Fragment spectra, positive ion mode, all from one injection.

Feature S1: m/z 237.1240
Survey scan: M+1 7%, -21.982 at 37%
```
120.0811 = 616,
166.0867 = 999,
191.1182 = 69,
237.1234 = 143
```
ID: Ion C12H17N2O3+, likely [M+H]+ of C12H16N2O3; structure open. (p = 1.00). Observed at 454 s. Energy setting: 30.
Annotated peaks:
- 237.1234 = C12H17N2O3+ (precursor)
- 191.1182 = C11H15N2O+ (CH2O2 lost)
- 166.0867 = C9H12NO2+ (C3H5NO lost)
- 120.0811 = C8H10N+
Possible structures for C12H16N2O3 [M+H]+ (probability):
- Ala-phe, CC(N)C(=O)NC(Cc1ccccc1)C(=O)O: 31%
- other: 69%

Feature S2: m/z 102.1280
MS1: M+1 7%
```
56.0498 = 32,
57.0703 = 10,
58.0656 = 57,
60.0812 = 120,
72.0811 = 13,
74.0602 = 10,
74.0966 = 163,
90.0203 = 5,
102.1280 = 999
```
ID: Composition C6H16N+; not identified further. (p = 1.00). Observed at 451 s. Energy setting: 30.
Annotated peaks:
- 102.1280 = C6H16N+ (precursor)
- 74.0966 = C4H12N+ (C2H4 lost)
- 72.0811 = C4H10N+ (C2H6 lost)
- 60.0812 = C3H10N+ (C3H6 lost)
- 58.0656 = C3H8N+ (C3H8 lost)
- 57.0703 = C4H9+ (C2H7N lost)

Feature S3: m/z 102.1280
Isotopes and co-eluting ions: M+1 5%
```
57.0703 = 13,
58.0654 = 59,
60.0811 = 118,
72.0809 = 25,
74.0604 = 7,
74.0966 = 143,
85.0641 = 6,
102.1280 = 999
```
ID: Composition C6H16N+; not identified further. (p = 1.00). Observed at 458 s. Energy setting: 30.
Annotated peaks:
- 102.1280 = C6H16N+ (precursor)
- 74.0966 = C4H12N+ (C2H4 lost)
- 72.0809 = C4H10N+ (C2H6 lost)
- 60.0811 = C3H10N+ (C3H6 lost)
- 58.0654 = C3H8N+ (C3H8 lost)
- 57.0703 = C4H9+ (C2H7N lost)

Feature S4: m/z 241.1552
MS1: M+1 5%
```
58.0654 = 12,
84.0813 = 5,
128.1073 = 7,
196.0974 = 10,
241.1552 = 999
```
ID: Composition C12H21N2O3+; not identified further. (p = 1.00). Observed at 453 s. Energy setting: 30.
Annotated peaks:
- 241.1552 = C12H21N2O3+ (precursor)
- 196.0974 = C10H14NO3+ (C2H7N lost)
- 128.1073 = C7H14NO+
- 84.0813 = C5H10N+
- 58.0654 = C3H8N+
Possible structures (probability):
- N,N-dimethyl-prolyl-proline, C[N+]1(C)CCCC1C(=O)N1CCCC1C(=O)O as [M]+: 30%
- CN(C)CCC=CC(=O)N1CCCC1C(=O)O as [M+H]+ (in silico): 3%
- other: 67%

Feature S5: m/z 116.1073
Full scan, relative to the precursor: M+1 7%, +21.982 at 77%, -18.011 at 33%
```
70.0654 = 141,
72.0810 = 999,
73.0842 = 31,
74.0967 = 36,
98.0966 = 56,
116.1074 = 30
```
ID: Composition C6H14NO+; not identified further. (p = 1.00). Observed at 454 s. Energy setting: 30.
Annotated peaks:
- 116.1074 = C6H14NO+ (precursor)
- 98.0966 = C6H12N+ (H2O lost)
- 72.0810 = C4H10N+ (C2H4O lost)
- 70.0654 = C4H8N+ (C2H6O lost)

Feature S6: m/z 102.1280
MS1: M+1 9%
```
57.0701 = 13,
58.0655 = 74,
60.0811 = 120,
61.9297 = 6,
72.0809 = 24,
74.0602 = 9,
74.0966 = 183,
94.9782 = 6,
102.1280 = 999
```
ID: Composition C6H16N+; not identified further. (p = 1.00). Observed at 462 s. Energy setting: 30.
Annotated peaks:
- 102.1280 = C6H16N+ (precursor)
- 74.0966 = C4H12N+ (C2H4 lost)
- 72.0809 = C4H10N+ (C2H6 lost)
- 60.0811 = C3H10N+ (C3H6 lost)
- 58.0655 = C3H8N+ (C3H8 lost)
- 57.0701 = C4H9+ (C2H7N lost)

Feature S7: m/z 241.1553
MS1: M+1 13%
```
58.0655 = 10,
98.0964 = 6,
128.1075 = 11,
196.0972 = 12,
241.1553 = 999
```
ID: Composition C12H21N2O3+; not identified further. (p = 0.96). Observed at 456 s. Energy setting: 30.
Annotated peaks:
- 241.1553 = C12H21N2O3+ (precursor)
- 196.0972 = C10H14NO3+ (C2H7N lost)
- 128.1075 = C7H14NO+
- 98.0964 = C6H12N+
- 58.0655 = C3H8N+

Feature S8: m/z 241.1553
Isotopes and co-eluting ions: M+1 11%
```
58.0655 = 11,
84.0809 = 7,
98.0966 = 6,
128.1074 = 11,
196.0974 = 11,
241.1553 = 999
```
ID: Ion C12H21N2O3+, likely [M+H]+ of C12H20N2O3; structure open. (p = 0.79). Observed at 460 s. Energy setting: 30.
Annotated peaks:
- 241.1553 = C12H21N2O3+ (precursor)
- 196.0974 = C10H14NO3+ (C2H7N lost)
- 128.1074 = C7H14NO+
- 98.0966 = C6H12N+
- 84.0809 = C5H10N+
- 58.0655 = C3H8N+

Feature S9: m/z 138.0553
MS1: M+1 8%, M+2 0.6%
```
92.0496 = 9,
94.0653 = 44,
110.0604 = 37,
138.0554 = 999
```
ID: Composition C7H8NO2+; not identified further. Class: Pyridines and derivatives. (p = 1.00). Observed at 457 s. Energy setting: 30.
Annotated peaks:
- 138.0554 = C7H8NO2+ (precursor)
- 110.0604 = C6H8NO+ (CO lost)
- 94.0653 = C6H8N+ (CO2 lost)
- 92.0496 = C6H6N+ (CH2O2 lost)

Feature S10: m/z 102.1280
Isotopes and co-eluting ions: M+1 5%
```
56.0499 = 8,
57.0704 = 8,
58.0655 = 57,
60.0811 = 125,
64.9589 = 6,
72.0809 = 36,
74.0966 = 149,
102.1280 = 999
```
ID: Composition C6H16N+; not identified further. (p = 1.00). Observed at 454 s. Energy setting: 30.
Annotated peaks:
- 102.1280 = C6H16N+ (precursor)
- 74.0966 = C4H12N+ (C2H4 lost)
- 72.0809 = C4H10N+ (C2H6 lost)
- 60.0811 = C3H10N+ (C3H6 lost)
- 58.0655 = C3H8N+ (C3H8 lost)
- 57.0704 = C4H9+ (C2H7N lost)

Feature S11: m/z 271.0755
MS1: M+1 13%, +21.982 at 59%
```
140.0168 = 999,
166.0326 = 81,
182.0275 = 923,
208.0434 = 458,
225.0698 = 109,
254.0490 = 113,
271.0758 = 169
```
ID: Composition C11H15N2O4S+; not identified further. (p = 1.00). Observed at 459 s. Energy setting: 30.
Annotated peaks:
- 271.0758 = C11H15N2O4S+ (precursor)
- 254.0490 = C11H12NO4S+ (NH3 lost)
- 225.0698 = C10H13N2O2S+ (CH2O2 lost)
- 208.0434 = C10H10NO2S+ (CH5NO2 lost)
- 182.0275 = C8H8NO2S+ (C3H7NO2 lost)
- 166.0326 = C8H8NOS+
- 140.0168 = C6H6NOS+

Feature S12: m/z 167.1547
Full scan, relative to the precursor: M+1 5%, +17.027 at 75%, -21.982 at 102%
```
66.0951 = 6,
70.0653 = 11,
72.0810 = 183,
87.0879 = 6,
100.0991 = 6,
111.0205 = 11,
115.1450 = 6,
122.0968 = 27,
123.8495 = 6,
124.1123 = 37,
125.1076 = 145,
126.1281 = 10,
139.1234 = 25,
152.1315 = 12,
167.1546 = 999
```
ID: Composition C10H19N2+; not identified further. (p = 1.00). Observed at 459 s. Energy setting: 30.
Annotated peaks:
- 167.1546 = C10H19N2+ (precursor)
- 139.1234 = C8H15N2+ (C2H4 lost)
- 126.1281 = C8H16N+ (C2H3N lost)
- 125.1076 = C7H13N2+ (C3H6 lost)
- 124.1123 = C8H14N+ (C2H5N lost)
- 122.0968 = C8H12N+ (C2H7N lost)
- 72.0810 = C4H10N+ (C6H9N lost)
- 70.0653 = C4H8N+ (C6H11N lost)

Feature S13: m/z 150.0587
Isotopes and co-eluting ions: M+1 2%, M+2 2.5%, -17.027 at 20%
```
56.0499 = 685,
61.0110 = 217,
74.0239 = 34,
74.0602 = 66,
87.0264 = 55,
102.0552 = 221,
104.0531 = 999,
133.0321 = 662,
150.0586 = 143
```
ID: [M+H]+, C5H11NO2S, CSCCC(N)C(=O)O, Methionine [level 2]. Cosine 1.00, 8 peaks. Observed at 454 s. Energy setting: 30.
Annotated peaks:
- 150.0586 = C5H12NO2S+ (precursor)
- 133.0321 = C5H9O2S+ (NH3 lost)
- 104.0531 = C4H10NS+ (CH2O2 lost)
- 102.0552 = C4H8NO2+ (CH4S lost)
- 87.0264 = C4H7S+ (CH5NO2 lost)
- 74.0602 = C3H8NO+ (C2H4OS lost)
- 74.0239 = C2H4NO2+ (C3H8S lost)
- 61.0110 = C2H5S+ (C3H7NO2 lost)
- 56.0499 = C3H6N+ (C2H6O2S lost)

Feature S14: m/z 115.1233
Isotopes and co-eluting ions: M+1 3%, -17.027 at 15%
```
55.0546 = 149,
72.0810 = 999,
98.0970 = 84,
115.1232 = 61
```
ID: Ion C6H15N2+, likely [M+H]+ of C6H14N2; structure open. (p = 0.74). Observed at 451 s. Energy setting: 30.
Annotated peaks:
- 115.1232 = C6H15N2+ (precursor)
- 98.0970 = C6H12N+ (NH3 lost)
- 72.0810 = C4H10N+ (C2H5N lost)
- 55.0546 = C4H7+ (C2H8N2 lost)
Possible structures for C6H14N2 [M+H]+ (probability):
- 2,4,5-trimethylimidazolidine, CC1NC(C)C(C)N1: 4%
- 2-methyl-1,3-diazepane, CC1NCCCCN1: 4%
- N'-ethenylbutane-1,4-diamine, C=CNCCCCN: 4%
- 2-(aziridin-1-yl)-2-methylpropan-1-amine, CC(C)(CN)N1CC1: 3%
- other: 85%

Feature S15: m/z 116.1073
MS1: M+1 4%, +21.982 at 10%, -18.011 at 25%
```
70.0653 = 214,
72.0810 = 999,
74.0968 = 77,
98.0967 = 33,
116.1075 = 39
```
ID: Composition C6H14NO+; not identified further. (p = 1.00). Observed at 458 s. Energy setting: 30.
Annotated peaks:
- 116.1075 = C6H14NO+ (precursor)
- 74.0968 = C4H12N+ (C2H2O lost)
- 72.0810 = C4H10N+ (C2H4O lost)
- 70.0653 = C4H8N+ (C2H6O lost)

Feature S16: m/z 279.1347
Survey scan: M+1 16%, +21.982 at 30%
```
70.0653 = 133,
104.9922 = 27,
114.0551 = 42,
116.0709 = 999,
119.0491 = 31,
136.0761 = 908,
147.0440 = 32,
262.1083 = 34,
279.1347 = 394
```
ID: Neutral formula C14H18N2O4 ([M+H]+); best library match tyrosyl-proline, SMILES c1cc(CC(N)C(=O)N2CCCC2C(=O)O)ccc1O. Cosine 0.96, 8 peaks. Observed at 452 s. Energy setting: 30.
Annotated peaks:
- 279.1347 = C14H19N2O4+ (precursor)
- 262.1083 = C14H16NO4+ (NH3 lost)
- 147.0440 = C9H7O2+
- 136.0761 = C8H10NO+ tyrosine immonium
- 119.0491 = C8H7O+
- 116.0709 = C5H10NO2+ (*N1CCCC1C(=O)O)
- 114.0551 = C5H8NO2+ (*N1CCCC1C(=O)O)
- 70.0653 = C4H8N+ pyrrolinium (proline/pyrrolidine immonium)

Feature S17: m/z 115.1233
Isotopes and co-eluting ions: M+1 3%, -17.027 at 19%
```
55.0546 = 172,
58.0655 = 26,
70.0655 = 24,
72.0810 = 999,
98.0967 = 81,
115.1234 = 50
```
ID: Ion C6H15N2+, likely [M+H]+ of C6H14N2; structure open. (p = 0.74). Observed at 461 s. Energy setting: 30.
Annotated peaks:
- 115.1234 = C6H15N2+ (precursor)
- 98.0967 = C6H12N+ (NH3 lost)
- 72.0810 = C4H10N+ (C2H5N lost)
- 55.0546 = C4H7+ (C2H8N2 lost)
Possible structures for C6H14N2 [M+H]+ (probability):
- 2,4,5-trimethylimidazolidine, CC1NC(C)C(C)N1: 4%
- 2-methyl-1,3-diazepane, CC1NCCCCN1: 4%
- N'-ethenylbutane-1,4-diamine, C=CNCCCCN: 4%
- 2-(aziridin-1-yl)-2-methylpropan-1-amine, CC(C)(CN)N1CC1: 3%
- other: 85%

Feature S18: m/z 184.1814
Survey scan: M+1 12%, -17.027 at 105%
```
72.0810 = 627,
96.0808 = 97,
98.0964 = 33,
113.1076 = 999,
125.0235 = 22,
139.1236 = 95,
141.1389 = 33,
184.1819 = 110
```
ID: Composition C10H22N3+; not identified further. (p = 1.00). Observed at 460 s. Energy setting: 30.
Annotated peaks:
- 184.1819 = C10H22N3+ (precursor)
- 139.1236 = C8H15N2+ (C2H7N lost)
- 113.1076 = C6H13N2+ (C4H9N lost)
- 96.0808 = C6H10N+ (C4H12N2 lost)
- 72.0810 = C4H10N+

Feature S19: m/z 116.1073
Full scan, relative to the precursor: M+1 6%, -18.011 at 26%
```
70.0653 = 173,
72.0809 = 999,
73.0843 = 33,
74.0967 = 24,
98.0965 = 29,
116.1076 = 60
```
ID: Composition C6H14NO+; not identified further. (p = 1.00). Observed at 450 s. Energy setting: 30.
Annotated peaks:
- 116.1076 = C6H14NO+ (precursor)
- 72.0809 = C4H10N+ (C2H4O lost)
- 70.0653 = C4H8N+ (C2H6O lost)

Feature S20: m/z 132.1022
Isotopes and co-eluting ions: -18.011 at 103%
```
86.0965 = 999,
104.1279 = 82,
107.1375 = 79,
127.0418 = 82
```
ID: Ion C6H14NO2+, likely [M+H]+ of C6H13NO2; structure open. (p = 0.93). Observed at 456 s. Energy setting: 30.
Annotated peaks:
- 86.0965 = C5H12N+ (CH2O2 lost)
Possible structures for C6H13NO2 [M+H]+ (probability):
- Isoleucine, CCC(C)C(N)C(=O)O: 27%
- Leucine, CC(C)CC(N)C(=O)O: 5%
- other: 68%

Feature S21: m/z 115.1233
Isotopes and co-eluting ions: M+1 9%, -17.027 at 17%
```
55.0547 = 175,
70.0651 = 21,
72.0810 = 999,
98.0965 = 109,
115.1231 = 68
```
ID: Ion C6H15N2+, likely [M+H]+ of C6H14N2; structure open. (p = 0.74). Observed at 458 s. Energy setting: 30.
Annotated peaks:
- 115.1231 = C6H15N2+ (precursor)
- 98.0965 = C6H12N+ (NH3 lost)
- 72.0810 = C4H10N+ (C2H5N lost)
- 55.0547 = C4H7+ (C2H8N2 lost)
Possible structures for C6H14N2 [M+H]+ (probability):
- 2,4,5-trimethylimidazolidine, CC1NC(C)C(C)N1: 4%
- 2-methyl-1,3-diazepane, CC1NCCCCN1: 4%
- N'-ethenylbutane-1,4-diamine, C=CNCCCCN: 4%
- 2-(aziridin-1-yl)-2-methylpropan-1-amine, CC(C)(CN)N1CC1: 3%
- other: 85%

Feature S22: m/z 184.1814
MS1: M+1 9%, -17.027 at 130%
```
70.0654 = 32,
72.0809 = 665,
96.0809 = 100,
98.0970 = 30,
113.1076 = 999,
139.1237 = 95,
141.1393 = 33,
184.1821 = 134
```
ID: Composition C10H22N3+; not identified further. (p = 1.00). Observed at 456 s. Energy setting: 30.
Annotated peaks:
- 184.1821 = C10H22N3+ (precursor)
- 139.1237 = C8H15N2+ (C2H7N lost)
- 113.1076 = C6H13N2+ (C4H9N lost)
- 96.0809 = C6H10N+ (C4H12N2 lost)
- 72.0809 = C4H10N+

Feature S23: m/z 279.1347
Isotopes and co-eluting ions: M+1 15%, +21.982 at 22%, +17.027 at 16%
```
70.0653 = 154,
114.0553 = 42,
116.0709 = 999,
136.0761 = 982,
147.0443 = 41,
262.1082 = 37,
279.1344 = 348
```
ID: [M+H]+ of tyrosyl-proline (C14H18N2O4); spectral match. NC(Cc1ccc(O)cc1)C(=O)N1CCCC1C(=O)O. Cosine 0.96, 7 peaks. Observed at 459 s. Energy setting: 30.
Annotated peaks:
- 279.1344 = C14H19N2O4+ (precursor)
- 262.1082 = C14H16NO4+ (NH3 lost)
- 147.0443 = C9H7O2+
- 136.0761 = C8H10NO+ tyrosine immonium
- 116.0709 = C5H10NO2+ (*N1CCCC1C(=O)O)
- 114.0553 = C5H8NO2+ (*N1CCCC1C(=O)O)
- 70.0653 = C4H8N+ pyrrolinium (proline/pyrrolidine immonium)

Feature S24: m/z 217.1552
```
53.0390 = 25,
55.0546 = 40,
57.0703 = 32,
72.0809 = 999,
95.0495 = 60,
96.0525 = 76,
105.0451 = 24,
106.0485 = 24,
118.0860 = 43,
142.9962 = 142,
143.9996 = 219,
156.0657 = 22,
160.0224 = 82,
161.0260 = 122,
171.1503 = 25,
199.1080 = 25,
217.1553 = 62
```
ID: Ion C10H21N2O3+, likely [M+H]+ of C10H20N2O3; structure open. Class: Carboxylic acids and derivatives. (p = 1.00). Observed at 452 s. Energy setting: 30.
Annotated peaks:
- 217.1553 = C10H21N2O3+ (precursor)
- 118.0860 = C5H12NO2+ (C5H9NO lost)
- 95.0495 = C6H7O+
- 72.0809 = C4H10N+
Possible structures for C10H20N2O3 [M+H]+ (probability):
- Valylvaline, CC(C)C(N)C(=O)NC(C(=O)O)C(C)C: 15%
- other: 85%

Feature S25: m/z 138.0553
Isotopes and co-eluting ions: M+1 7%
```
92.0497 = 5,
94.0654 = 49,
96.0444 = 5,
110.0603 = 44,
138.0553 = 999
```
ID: Composition C7H8NO2+; not identified further. (p = 1.00). Observed at 450 s. Energy setting: 30.
Annotated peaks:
- 138.0553 = C7H8NO2+ (precursor)
- 110.0603 = C6H8NO+ (CO lost)
- 96.0444 = C5H6NO+ (C2H2O lost)
- 94.0654 = C6H8N+ (CO2 lost)
- 92.0497 = C6H6N+ (CH2O2 lost)

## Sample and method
Organism or sample type: Homo sapiens
Mass spectrometer: Thermo Q Exactive Plus Orbitrap
Sample: method: HILIC, positive mode; material: jejunum lumen supernatant; time: time point 13; factor: Time point 13
Dataset: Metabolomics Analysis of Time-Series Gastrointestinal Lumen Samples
